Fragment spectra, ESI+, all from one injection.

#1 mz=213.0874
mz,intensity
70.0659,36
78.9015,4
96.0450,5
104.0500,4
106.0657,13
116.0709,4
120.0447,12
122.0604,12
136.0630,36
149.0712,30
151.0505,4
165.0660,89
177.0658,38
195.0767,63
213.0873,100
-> Likely formula C9H12N2O4 ([M+H]+, ion C9H13N2O4+). Confidence 0.98. Eluted at 450 s.
Structure candidates for C9H12N2O4 [M+H]+, most likely first: NC(CO)C(O)c1ccc([N+](=O)[O-])cc1 28% | O=c1ncc(C2CC(O)C(CO)O2)c[nH]1 7% | O=c1c(CC(O)O)nc(O)c2n1CCC2 5% | O=c1nccc(C2CC(O)C(CO)O2)[nH]1 4% | something else 56%
Peaks: 70.0659 = C4H8N+ (loss of C5H5NO4) | 96.0450 = C5H6NO+ (loss of C4H7NO3) | 104.0500 = C7H6N+ (loss of C2H7NO4) | 106.0657 = C7H8N+ (loss of C2H5NO4) | 116.0709 = C5H10NO2+ (loss of C4H3NO2) | 120.0447 = C7H6NO+ (loss of C2H7NO3) | 122.0604 = C7H8NO+ (loss of C2H5NO3) | 136.0630 = C7H8N2O+• | 149.0712 = C8H9N2O+ (loss of CH2O2 + H2O) | 151.0505 = C7H7N2O2+ (loss of C2H6O2) | 165.0660 = C8H9N2O2+ (loss of CH4O2) | 177.0658 = C9H9N2O2+ (loss of 2 H2O) | 195.0767 = C9H11N2O3+ (loss of H2O) | 213.0873 = precursor

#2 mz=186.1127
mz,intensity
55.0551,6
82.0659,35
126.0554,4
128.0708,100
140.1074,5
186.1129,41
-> The ion is C9H16NO3+. Likely class: Carboxylic acids and derivatives. Confidence 1.00. Eluted at 453 s.
Peaks: 55.0551 = C4H7+ (loss of C5H9NO3) | 82.0659 = C5H8N+ (loss of C4H8O3) | 126.0554 = C6H8NO2+ (loss of C3H8O) | 128.0708 = C6H10NO2+ (loss of C3H6O) | 140.1074 = C8H14NO+ (loss of CH2O2) | 186.1129 = precursor

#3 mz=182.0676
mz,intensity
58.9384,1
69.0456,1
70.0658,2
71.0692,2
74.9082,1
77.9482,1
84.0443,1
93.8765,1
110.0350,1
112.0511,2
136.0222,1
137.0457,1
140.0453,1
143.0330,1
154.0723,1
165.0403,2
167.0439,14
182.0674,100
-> Likely formula C6H7N5O2 ([M+H]+, ion C6H8N5O2+). Confidence 0.80. Eluted at 445 s.
Structure candidates for C6H7N5O2 [M+H]+, most likely first: 2-imino-7-methyl-3H-purine-6,8-diol, Cn1c(=O)[nH]c2[nH]c(N)nc(=O)c21 29% | Cn1c(=O)[nH]c2c(N)[nH]c(=O)nc21 9% | 6-amino-3-methyl-7,9-dihydropurine-2,8-dione, Cn1c(=O)nc(N)c2[nH]c(=O)[nH]c21 7% | something else 55%
Peaks: 69.0456 = C3H5N2+ (loss of C3H3N3O2) | 70.0658 = C4H8N+ (loss of C2N4O2) | 84.0443 = C4H6NO+ (loss of C2H2N4O) | 110.0350 = C4H4N3O+ (loss of C2H4N2O) | 112.0511 = C4H6N3O+ (loss of C2H2N2O) | 137.0457 = C5H5N4O+ (loss of CH3NO) | 140.0453 = C5H6N3O2+ (loss of CH2N2) | 154.0723 = C5H8N5O+ (loss of CO) | 165.0403 = C6H5N4O2+ (loss of NH3) | 167.0439 = C5H5N5O2+• | 182.0674 = precursor

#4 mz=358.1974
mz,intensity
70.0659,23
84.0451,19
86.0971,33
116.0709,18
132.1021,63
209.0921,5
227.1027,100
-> Likely formula C16H27N3O6 ([M+H]+, ion C16H28N3O6+). Likely class: Carboxylic acids and derivatives. Confidence 0.99. Eluted at 445 s.
Peaks: 70.0659 = C4H8N+ | 84.0451 = C4H6NO+ | 86.0971 = C5H12N+ | 116.0709 = C5H10NO2+ | 132.1021 = C6H14NO2+ | 209.0921 = C10H13N2O3+ (loss of C6H15NO3) | 227.1027 = C10H15N2O4+ (loss of C6H13NO2)

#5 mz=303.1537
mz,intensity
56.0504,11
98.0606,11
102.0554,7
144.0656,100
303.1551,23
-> Likely formula C13H22N2O6 ([M+H]+, ion C13H23N2O6+). Likely class: Carboxylic acids and derivatives. Confidence 0.96. Eluted at 455 s.
Peaks: 56.0504 = C3H6N+ | 98.0606 = C5H8NO+ | 102.0554 = C4H8NO2+ | 144.0656 = C6H10NO3+ (loss of C7H13NO3) | 303.1551 = precursor

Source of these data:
Sample origin: Homo sapiens
Instrument: Thermo Q Exactive HF hybrid Orbitrap
Study design: Global polar stool metabolomics in children at high risk of peanut allergy, comparing those who developed peanut allergy with those who stayed tolerant. Stool was sampled in infancy and again in mid-childhood from the same children.
This injection: time: infancy; material: feces; clinical group: not peanut allergic (tolerant); allergic infant: Tolerant infant; chromatography: HILIC; SeQuant ZIC-pHILIC (150 x 2.1 mm,5um)
Study: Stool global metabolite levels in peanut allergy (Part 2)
